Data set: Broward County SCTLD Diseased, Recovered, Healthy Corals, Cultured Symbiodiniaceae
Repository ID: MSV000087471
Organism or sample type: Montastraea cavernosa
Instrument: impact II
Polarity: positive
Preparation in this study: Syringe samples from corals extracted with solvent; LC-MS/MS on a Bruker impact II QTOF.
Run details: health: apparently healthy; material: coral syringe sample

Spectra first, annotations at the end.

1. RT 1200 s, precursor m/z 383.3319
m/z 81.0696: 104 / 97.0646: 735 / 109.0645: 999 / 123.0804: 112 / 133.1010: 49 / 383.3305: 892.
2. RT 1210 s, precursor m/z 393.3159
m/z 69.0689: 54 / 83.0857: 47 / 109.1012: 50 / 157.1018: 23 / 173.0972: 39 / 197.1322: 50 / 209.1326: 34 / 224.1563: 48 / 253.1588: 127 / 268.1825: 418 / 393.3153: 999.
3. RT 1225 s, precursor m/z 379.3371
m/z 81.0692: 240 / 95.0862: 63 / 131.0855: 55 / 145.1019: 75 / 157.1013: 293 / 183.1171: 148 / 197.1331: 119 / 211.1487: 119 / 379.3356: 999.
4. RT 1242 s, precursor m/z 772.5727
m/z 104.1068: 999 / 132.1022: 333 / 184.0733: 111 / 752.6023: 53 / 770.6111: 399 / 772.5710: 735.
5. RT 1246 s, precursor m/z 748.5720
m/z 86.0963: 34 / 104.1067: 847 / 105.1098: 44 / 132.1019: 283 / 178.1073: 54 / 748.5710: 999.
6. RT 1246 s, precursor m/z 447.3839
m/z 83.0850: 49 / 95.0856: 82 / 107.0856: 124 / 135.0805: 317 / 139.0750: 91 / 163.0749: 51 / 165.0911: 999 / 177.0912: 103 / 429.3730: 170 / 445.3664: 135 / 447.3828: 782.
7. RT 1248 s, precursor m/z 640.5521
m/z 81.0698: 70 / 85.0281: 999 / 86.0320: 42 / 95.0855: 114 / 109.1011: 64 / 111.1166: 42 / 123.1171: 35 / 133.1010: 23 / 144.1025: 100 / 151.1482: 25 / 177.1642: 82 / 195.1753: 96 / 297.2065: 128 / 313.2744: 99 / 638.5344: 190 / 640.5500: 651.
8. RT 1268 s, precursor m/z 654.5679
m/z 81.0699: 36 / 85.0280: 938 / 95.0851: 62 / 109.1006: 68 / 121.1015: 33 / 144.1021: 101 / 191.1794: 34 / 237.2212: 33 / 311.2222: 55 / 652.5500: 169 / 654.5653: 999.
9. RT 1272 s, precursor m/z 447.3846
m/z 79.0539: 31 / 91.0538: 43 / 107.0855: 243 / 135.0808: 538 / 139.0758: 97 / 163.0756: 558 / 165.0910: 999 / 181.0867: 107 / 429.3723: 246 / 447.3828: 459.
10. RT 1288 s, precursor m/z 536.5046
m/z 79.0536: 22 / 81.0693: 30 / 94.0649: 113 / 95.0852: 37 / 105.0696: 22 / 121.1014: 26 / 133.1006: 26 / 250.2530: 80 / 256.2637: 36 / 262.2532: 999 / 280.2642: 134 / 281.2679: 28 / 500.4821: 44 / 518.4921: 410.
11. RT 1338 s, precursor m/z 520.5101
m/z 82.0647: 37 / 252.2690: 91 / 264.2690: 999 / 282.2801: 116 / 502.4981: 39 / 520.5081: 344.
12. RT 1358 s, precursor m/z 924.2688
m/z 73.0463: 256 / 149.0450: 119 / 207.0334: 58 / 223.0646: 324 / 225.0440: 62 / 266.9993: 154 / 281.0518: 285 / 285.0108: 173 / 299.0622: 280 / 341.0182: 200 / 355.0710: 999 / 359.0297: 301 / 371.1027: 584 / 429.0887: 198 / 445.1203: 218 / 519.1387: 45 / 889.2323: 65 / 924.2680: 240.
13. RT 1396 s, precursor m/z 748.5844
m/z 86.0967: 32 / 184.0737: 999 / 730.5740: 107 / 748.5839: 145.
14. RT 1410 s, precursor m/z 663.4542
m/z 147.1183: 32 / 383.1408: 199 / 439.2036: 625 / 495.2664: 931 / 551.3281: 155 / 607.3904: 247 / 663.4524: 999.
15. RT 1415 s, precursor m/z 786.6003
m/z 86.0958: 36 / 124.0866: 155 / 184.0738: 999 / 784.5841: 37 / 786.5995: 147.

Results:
1 (383.3319): Ion formula C27H43O+; adduct and structure open. Class: Steroids and steroid derivatives.
Peak assignments: 81.0696 C6H9+ | 97.0646 C6H9O+ | 109.0645 C7H9O+ | 123.0804 C8H11O+ | 133.1010 C10H13+ | 383.3305 precursor
Ranked candidates for C27H42O [M+H]+: CCC(C)C=CC(C)C1CCC2C3CCC4=CC(=O)CCC4(C)C3CCC12C: 0.22 | CCCCC=CC(C)C1CCC2C3CCC4=CC(=O)CCC4(C)C3CCC12C: 0.10 | C=C(CCCC(C)C)C1CCC2C3CCC4=CC(=O)CCC4(C)C3CCC12C: 0.09 | CC(=CCCC(C)C)C1CCC2C3CCC4=CC(=O)CCC4(C)C3CCC12C: 0.09 | CC(C)CCCC(C)C1CCC2C3=CCC4=CC(=O)CCC4(C)C3CCC21C: 0.07 | other: 0.43
2 (393.3159): Ion formula C28H41O+; adduct and structure open.
Peak assignments: 69.0689 C5H9+ | 83.0857 C6H11+ | 109.1012 C8H13+ | 157.1018 C12H13+ | 197.1322 C15H17+ | 209.1326 C16H17+ | 224.1563 C17H20+• | 253.1588 C18H21O+ | 268.1825 C19H24O+• | 393.3153 precursor
3 (379.3371): Ion formula C28H43+; adduct and structure open.
Peak assignments: 81.0692 C6H9+ | 95.0862 C7H11+ | 131.0855 C10H11+ | 145.1019 C11H13+ | 157.1013 C12H13+ | 183.1171 C14H15+ | 197.1331 C15H17+ | 211.1487 C16H19+ | 379.3356 precursor
Ranked candidates: Cc1c2c(cc3c1CCC1(C)C3CCC1C(C)CCC(C)C(C)C)CCC=C2 as [M+H]+: 0.07 | C=C1C(=CC=C2CCCC3(C)C2CCC3C(C)CCC(C)C(C)C)CC(O)CC1O as [M+H-2H2O]+: 0.05 | Cc1c2c(cc3c1CCC1(C)C3CCC1C(C)CCC(C)C(C)C)CC(O)CC2 as [M+H-H2O]+: 0.04 | other: 0.84
4 (772.5727): Ion formula probably C46H78NO8+.
Peak assignments: 104.1068 C5H14NO+ | 132.1022 C6H14NO2+ | 184.0733 C9H12O4+• | 772.5710 precursor
5 (748.5720): Ion formula probably C44H78NO8+.
Peak assignments: 104.1067 C5H14NO+ | 132.1019 C6H14NO2+ | 178.1073 C7H16NO4+ | 748.5710 precursor
6 (447.3839): Ion formula C29H51O3+; adduct and structure open. Class: Prenol lipids.
Peak assignments: 83.0850 C6H11+ | 95.0856 C7H11+ | 107.0856 C8H11+ | 135.0805 C9H11O+ | 139.0750 C8H11O2+ | 163.0749 C10H11O2+ | 165.0911 C10H13O2+ | 177.0912 C11H13O2+ | 429.3730 C29H49O2+ (H2O lost) | 447.3828 precursor
7 (640.5521): Formula only (level 4): ion C38H74NO6+; adduct uncertain.
Peak assignments: 81.0698 C6H9+ | 85.0281 C4H5O2+ | 95.0855 C7H11+ | 109.1011 C8H13+ | 111.1166 C8H15+ | 177.1642 C13H21+ | 297.2065 C17H29O4+ | 313.2744 C19H37O3+ | 640.5500 precursor
8 (654.5679): The ion is best explained as C39H76NO6+.
Peak assignments: 85.0280 C4H5O2+ | 95.0851 C7H11+ | 109.1006 C8H13+ | 311.2222 C18H31O4+ | 654.5653 precursor
9 (447.3846): Ion formula C29H51O3+; adduct and structure open. Class: Prenol lipids.
Peak assignments: 91.0538 C7H7+ | 107.0855 C8H11+ | 135.0808 C9H11O+ | 139.0758 C8H11O2+ | 163.0756 C10H11O2+ | 165.0910 C10H13O2+ | 429.3723 C29H49O2+ (H2O lost) | 447.3828 precursor
10 (536.5046): Ion formula C34H66NO3+; adduct and structure open.
Peak assignments: 94.0649 C6H8N+ | 250.2530 C17H32N+ | 262.2532 C18H32N+ | 280.2642 C18H34NO+ | 500.4821 C34H62NO+ (2 H2O lost) | 518.4921 C34H64NO2+ (H2O lost)
11 (520.5101): Ion formula C34H66NO2+; adduct and structure open.
Peak assignments: 252.2690 C17H34N+ | 264.2690 C18H34N+ | 520.5081 precursor
12 (924.2688): Unknown.
13 (748.5844): Lipid PC 33:0 (C41H82NO8P, [M+H]+); chains and positions are not fixed.
Peak assignments: 184.0737 C5H15NO4P+ | 730.5740 C41H81NO7P+ (H2O lost) | 748.5839 precursor
14 (663.4542): [M+H]+, C42H63O4P, CC(C)(C)c1ccc(OP(=O)(Oc2ccc(C(C)(C)C)cc2C(C)(C)C)Oc2ccc(C(C)(C)C)cc2C(C)(C)C)c(C(C)(C)C)c1, Tris(2,4-di-tert-butylphenyl)phosphate [level 2]. Belongs to Organic acids and derivatives > Organic phosphoric acids and derivatives.
Peak assignments: 383.1408 C22H24O4P+ | 439.2036 C26H32O4P+ | 495.2664 C30H40O4P+ | 551.3281 C34H48O4P+ | 607.3904 C38H56O4P+ (C4H8 lost) | 663.4524 precursor
15 (786.6003): Ion formula C44H85NO8P+; adduct and structure open.
Peak assignments: 184.0738 C5H15NO4P+ | 786.5995 precursor
